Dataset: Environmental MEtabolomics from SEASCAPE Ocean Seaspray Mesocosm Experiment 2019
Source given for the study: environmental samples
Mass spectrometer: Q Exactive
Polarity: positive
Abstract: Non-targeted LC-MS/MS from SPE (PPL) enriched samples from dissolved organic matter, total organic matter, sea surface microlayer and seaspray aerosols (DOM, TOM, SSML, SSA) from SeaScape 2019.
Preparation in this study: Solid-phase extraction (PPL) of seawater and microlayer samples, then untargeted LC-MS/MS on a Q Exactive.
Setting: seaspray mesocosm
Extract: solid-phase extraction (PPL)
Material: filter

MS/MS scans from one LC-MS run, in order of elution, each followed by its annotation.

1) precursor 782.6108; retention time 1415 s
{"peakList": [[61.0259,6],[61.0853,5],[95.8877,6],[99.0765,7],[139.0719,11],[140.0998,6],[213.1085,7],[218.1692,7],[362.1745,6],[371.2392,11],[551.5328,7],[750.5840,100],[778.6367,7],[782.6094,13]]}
No annotation.

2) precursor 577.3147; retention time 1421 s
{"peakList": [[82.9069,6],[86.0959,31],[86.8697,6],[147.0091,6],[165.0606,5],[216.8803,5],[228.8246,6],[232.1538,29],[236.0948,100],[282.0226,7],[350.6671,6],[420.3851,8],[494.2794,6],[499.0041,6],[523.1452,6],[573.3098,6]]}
No confident match or formula.

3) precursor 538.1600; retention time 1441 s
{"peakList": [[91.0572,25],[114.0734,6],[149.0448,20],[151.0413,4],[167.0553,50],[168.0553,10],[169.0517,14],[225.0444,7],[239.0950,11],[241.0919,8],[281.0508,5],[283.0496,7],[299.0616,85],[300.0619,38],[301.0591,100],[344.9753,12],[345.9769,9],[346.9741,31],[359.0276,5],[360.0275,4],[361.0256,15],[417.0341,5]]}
No confident match or formula.
